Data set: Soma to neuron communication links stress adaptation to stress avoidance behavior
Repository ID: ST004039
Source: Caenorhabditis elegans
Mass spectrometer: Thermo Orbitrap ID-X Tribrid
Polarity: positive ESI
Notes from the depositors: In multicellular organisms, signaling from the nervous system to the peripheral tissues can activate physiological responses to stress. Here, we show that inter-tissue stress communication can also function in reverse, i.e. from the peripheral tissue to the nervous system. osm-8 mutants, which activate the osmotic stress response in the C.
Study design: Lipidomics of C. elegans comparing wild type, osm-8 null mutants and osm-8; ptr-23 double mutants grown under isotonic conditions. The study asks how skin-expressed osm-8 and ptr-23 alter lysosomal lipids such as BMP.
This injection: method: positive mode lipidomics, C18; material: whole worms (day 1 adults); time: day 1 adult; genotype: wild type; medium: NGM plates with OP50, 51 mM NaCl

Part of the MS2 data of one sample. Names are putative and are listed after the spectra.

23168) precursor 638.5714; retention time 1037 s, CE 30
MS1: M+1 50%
small peaks (<15%):
69.070 [C5H9+] / 88.112 / 97.101 [C7H13+] / 111.116 [C8H15+] / 123.117 [C9H15+] / 326.280
mid-size peaks (15-50%):
83.086 [C6H11+] / 95.085 [C7H11+] / 109.101 [C8H13+] / 121.102 [C9H13+] / 135.117 [C10H15+] / 250.253 [C17H32N+] / 251.238 / 286.276 / 337.273 [C21H37O3+] / 341.304 [C21H41O3+] / 620.601
big peaks (>50%):
268.263 [C17H34NO+] / 325.275 [C23H35N+•] / 339.289 [C21H39O3+] / 353.306 / 603.533 [C39H71O4+ (loss of H2O + NH3)]
23172) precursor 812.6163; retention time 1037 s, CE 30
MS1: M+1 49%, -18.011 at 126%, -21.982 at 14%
small peaks (<15%):
109.101 [C8H13+] / 123.118 / 698.457
mid-size peaks (15-50%):
88.112 [C5H14N+] / 95.085 [C7H11+] / 107.086 / 184.073 [C5H15NO4P+] / 197.081 [C10H13O4+] / 250.254 / 672.593 [C43H78NO4+]
big peaks (>50%):
671.598 [C44H79O4+]
23180) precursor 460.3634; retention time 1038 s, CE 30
mid-size peaks (15-50%):
56.914 / 59.060 / 102.128 / 120.950 / 267.123
big peaks (>50%):
88.112 / 119.086 [C9H11+] / 159.065 [C7H11O4+] / 383.315 [C23H43O4+ (loss of C2H7NO2)]
23197) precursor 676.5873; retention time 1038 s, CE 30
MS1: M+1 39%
small peaks (<15%):
307.816 / 315.941
mid-size peaks (15-50%):
81.070 [C6H9+] / 91.055 / 95.086 [C7H11+] / 109.101 [C8H13+] / 121.101 [C9H13+] / 177.826 / 289.253 / 338.767 / 641.545
big peaks (>50%):
353.304 [C22H41O3+] / 363.289 [C23H39O3+]
23203) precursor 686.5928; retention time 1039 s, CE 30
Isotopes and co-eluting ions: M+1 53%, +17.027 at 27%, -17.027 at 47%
mid-size peaks (15-50%):
81.033 [C5H5O+] / 95.085 [C7H11+] / 239.239 / 304.154 / 413.326 [C24H45O5+] / 547.312 / 557.545
big peaks (>50%):
111.044 [C6H7O2+] / 129.055 [C6H9O3+]
23210) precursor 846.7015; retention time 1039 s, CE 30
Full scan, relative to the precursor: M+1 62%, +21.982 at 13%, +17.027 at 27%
small peaks (<15%):
155.878 / 161.000 / 251.237 [C17H31O+] / 343.044 / 398.401 / 630.619 / 648.428 / 667.643 / 684.657
mid-size peaks (15-50%):
250.254 / 268.263 [C17H34NO+] / 286.275 / 648.631
big peaks (>50%):
666.639 [C42H84NO4+]
23214) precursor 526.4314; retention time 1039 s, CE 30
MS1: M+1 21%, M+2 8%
small peaks (<15%):
79.039 [C2H7O3+] / 98.099 / 395.127
mid-size peaks (15-50%):
88.112 / 177.113 / 327.201 [C14H31O8+]
big peaks (>50%):
89.060 / 133.086
23215) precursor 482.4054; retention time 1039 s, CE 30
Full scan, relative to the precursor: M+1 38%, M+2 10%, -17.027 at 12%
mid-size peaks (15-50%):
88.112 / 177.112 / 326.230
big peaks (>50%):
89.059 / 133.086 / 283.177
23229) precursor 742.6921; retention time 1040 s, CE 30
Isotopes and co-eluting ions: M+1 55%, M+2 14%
small peaks (<15%):
88.941 / 97.101 [C7H13+] / 107.086 [C8H11+] / 159.102 [C8H15O3+] / 159.117 [C12H15+] / 203.178 / 261.786 / 407.812 / 421.329 / 423.346 / 529.571 / 692.200
mid-size peaks (15-50%):
83.049 [C5H7O+] / 85.065 [C5H9O+] / 95.049 [C6H7O+] / 173.081 [C8H13O4+]
big peaks (>50%):
113.059 [C6H9O2+]
23232) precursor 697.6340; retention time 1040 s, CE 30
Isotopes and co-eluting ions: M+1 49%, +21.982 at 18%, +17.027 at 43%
small peaks (<15%):
83.085 [C6H11+] / 85.101 / 95.049 [C6H7O+] / 95.086 / 97.101 [C7H13+] / 109.101 / 111.117 [C8H15+] / 174.084
mid-size peaks (15-50%):
83.049 [C5H7O+] / 85.065 [C5H9O+] / 114.063 / 173.081 [C8H13O4+]
big peaks (>50%):
113.059 [C6H9O2+]
23236) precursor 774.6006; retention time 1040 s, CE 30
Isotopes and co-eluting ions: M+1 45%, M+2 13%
small peaks (<15%):
83.085 [C6H11+] / 85.101 / 95.085 [C7H11+] / 97.101 [C7H13+] / 109.101 [C8H13+] / 111.117 / 123.117 [C9H15+] / 135.117 / 137.132 / 184.073 [C5H15NO4P+] / 634.583
big peaks (>50%):
633.581 [C41H77O4+]
23245) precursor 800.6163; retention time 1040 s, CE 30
small peaks (<15%):
86.096 / 659.598 [C43H79O4+]
big peaks (>50%):
184.073 [C5H15NO4P+]
23248) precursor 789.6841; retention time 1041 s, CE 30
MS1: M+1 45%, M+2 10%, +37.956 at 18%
small peaks (<15%):
86.096 / 185.077
big peaks (>50%):
184.073 [C5H15NO4P+]
23270) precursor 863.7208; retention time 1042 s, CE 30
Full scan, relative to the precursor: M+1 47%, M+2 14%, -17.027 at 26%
big peaks (>50%):
184.073 [C5H15NO4P+]
23279) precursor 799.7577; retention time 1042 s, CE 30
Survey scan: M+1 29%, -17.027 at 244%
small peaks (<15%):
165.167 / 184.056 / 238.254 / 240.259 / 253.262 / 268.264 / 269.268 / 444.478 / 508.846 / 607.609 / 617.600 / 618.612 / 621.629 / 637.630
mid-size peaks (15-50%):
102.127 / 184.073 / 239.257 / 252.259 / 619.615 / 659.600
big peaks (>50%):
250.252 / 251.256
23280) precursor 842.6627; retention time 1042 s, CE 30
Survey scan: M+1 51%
small peaks (<15%):
169.851 / 239.226 / 289.333 / 291.252 [C16H35O4+] / 430.260
big peaks (>50%):
184.073 [C5H15NO4P+]
23285) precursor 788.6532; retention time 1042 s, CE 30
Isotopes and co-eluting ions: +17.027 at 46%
small peaks (<15%):
112.962 / 120.011 / 133.870 / 185.078 / 256.973 / 565.111 / 601.614 / 647.600
big peaks (>50%):
184.073 [C5H15NO4P+]
23295) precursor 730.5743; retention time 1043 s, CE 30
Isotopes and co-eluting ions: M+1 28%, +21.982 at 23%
small peaks (<15%):
212.219 / 414.709
mid-size peaks (15-50%):
81.070 [C6H9+] / 95.085 [C7H11+] / 392.291 [C20H43NO4P+]
big peaks (>50%):
339.289 [C21H39O3+]
23297) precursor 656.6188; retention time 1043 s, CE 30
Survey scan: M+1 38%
small peaks (<15%):
70.957 / 90.055 / 95.085 / 97.101 / 236.237 [C16H30N+] / 237.219 / 238.253 [C16H32N+] / 251.236 [C17H31O+] / 256.263 / 272.258 [C16H34NO2+] / 304.284 [C17H38NO3+] / 370.368 [C23H48NO2+] / 602.587 [C40H76NO2+ (loss of 3 H2O)] / 621.598 / 639.612 / 656.623 [C40H82NO5+ (precursor)]
mid-size peaks (15-50%):
250.253 [C17H32N+] / 254.248 [C16H32NO+] / 286.274 [C17H36NO2+] / 620.597 [C40H78NO3+ (loss of 2 H2O)]
big peaks (>50%):
268.263 [C17H34NO+] / 638.608 [C40H80NO4+ (loss of H2O)]
23298) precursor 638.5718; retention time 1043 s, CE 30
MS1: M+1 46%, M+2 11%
small peaks (<15%):
69.070 [C5H9+] / 81.070 [C6H9+] / 83.086 [C6H11+] / 97.065 [C6H9O+] / 97.101 [C7H13+] / 109.101 [C8H13+] / 123.117 [C9H15+] / 135.117 [C10H15+] / 140.010 / 264.840 / 268.263 [C17H34NO+] / 325.272 [C20H37O3+] / 635.844
mid-size peaks (15-50%):
95.085 [C7H11+]
big peaks (>50%):
337.273 [C21H37O3+] / 341.304 [C21H41O3+] / 603.533 [C39H71O4+ (loss of H2O + NH3)]
23299) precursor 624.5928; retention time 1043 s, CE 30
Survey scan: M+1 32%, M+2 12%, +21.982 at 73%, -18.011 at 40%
small peaks (<15%):
72.941 / 81.069 [C6H9+] / 82.868 / 95.085 [C7H11+] / 268.263 [C17H34NO+] / 551.481 / 588.581
mid-size peaks (15-50%):
238.253 [C16H32N+]
big peaks (>50%):
250.253 [C17H32N+]
23302) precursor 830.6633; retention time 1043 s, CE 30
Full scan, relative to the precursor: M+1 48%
big peaks (>50%):
184.073 [C5H15NO4P+]
23305) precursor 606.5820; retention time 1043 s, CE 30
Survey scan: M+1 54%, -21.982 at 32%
small peaks (<15%):
67.054 / 72.089 / 86.105 / 88.112 [C5H14N+] / 95.085 [C7H11+] / 121.101 / 197.226 / 224.235 / 236.237 [C16H30N+] / 251.257 / 268.263 [C17H34NO+] / 306.357 / 424.953 / 439.200 / 495.266 / 576.570 / 588.572 [C39H74NO2+ (loss of H2O)]
mid-size peaks (15-50%):
71.085 [C5H11+] / 85.101 [C6H13+] / 238.253 [C16H32N+] / 606.591
big peaks (>50%):
250.253 [C17H32N+]
23315) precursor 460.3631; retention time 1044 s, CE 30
mid-size peaks (15-50%):
59.061 / 102.128 / 224.141 [C13H20O3+•]
big peaks (>50%):
119.086 [C9H11+] / 159.066 [C7H11O4+] / 383.316 [C23H43O4+ (loss of C2H7NO2)]
23339) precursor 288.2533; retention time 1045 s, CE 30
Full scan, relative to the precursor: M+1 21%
small peaks (<15%):
53.958 / 171.014 / 288.255 [C16H34NO3+ (precursor)]
mid-size peaks (15-50%):
227.202
big peaks (>50%):
88.076 [C4H10NO+] / 106.086 [C4H12NO2+]

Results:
23168 (638.5714): The ion is C39H76NO5+.
23172 (812.6163): The ion is C46H87NO8P+.
23180 (460.3634): The ion is C25H50NO6+.
23197 (676.5873): Ion C42H78NO5+, likely [M+NH4]+ of C42H74O5; structure open. Likely class: Glycerolipids.
23203 (686.5928): The ion is C40H80NO7+.
23210 (846.7015): Ion C48H96NO10+, likely [M+H]+ of C48H95NO10; structure open. Likely class: Sphingolipids.
23214 (526.4314): Ion C27H60NO8+, likely [M+NH4]+ of C27H56O8; structure open. Likely class: Organooxygen compounds.
Ranked candidates for C27H56O8 [M+NH4]+: 0.19 CCCCCCCCCCCCCOCCOCCOCCOCCOCCOCCOCCO; 0.10 CCCCCCCCCCCC(C)OCCOCCOCCOCCOCCOCCOCCO (in silico); 0.71 not listed
23215 (482.4054): The ion is C25H56NO7+. Likely class: Organooxygen compounds.
23229 (742.6921): Best formula C45H88O6 as [M+NH4]+; not identified further.
23232 (697.6340): Level 4: C43H84O6 | [M+H]+.
23236 (774.6006): The ion is C43H85NO8P+. Likely class: Glycerophospholipids.
23245 (800.6163): The ion is C45H87NO8P+. Likely class: Glycerophospholipids.
23248 (789.6841): Level 3: SM 40:0;O2 | C45H93N2O6P | [M+H]+.
23270 (863.7208): The ion is C48H100N2O8P+.
23279 (799.7577): No annotation.
23280 (842.6627): Lipid: PC 40:2 (C48H92NO8P, [M+H]+).
23285 (788.6532): Level 3: PC O-37:1 | C45H90NO7P | [M+H]+.
23295 (730.5743): The ion is C41H81NO7P+.
23297 (656.6188): Lipid Cer 40:0;O4 (C40H81NO5, [M+H]+); chains and positions are not fixed.
23298 (638.5718): Lipid: DG 18:0_18:2 (C39H72O5, [M+NH4]+). Double-bond positions are not determined.
23299 (624.5928): Ion C39H78NO4+, likely [M+H]+ of C39H77NO4; structure open.
23302 (830.6633): Lipid PC 39:1 (C47H92NO8P, [M+H]+); chains and positions are not fixed.
23305 (606.5820): The ion is C39H76NO3+. Likely class: Sphingolipids.
23315 (460.3631): The ion is C25H50NO6+.
23339 (288.2533): Lauryl diethanolamide, CCCCCCCCCCCC(=O)N(CCO)CCO or a close isomer (C16H33NO3, [M+H]+). Likely class: Fatty Acyls.
Ranked candidates for C16H33NO3 [M+H]+: 0.16 Lauryl diethanolamide, CCCCCCCCCCCC(=O)N(CCO)CCO; 0.84 not listed
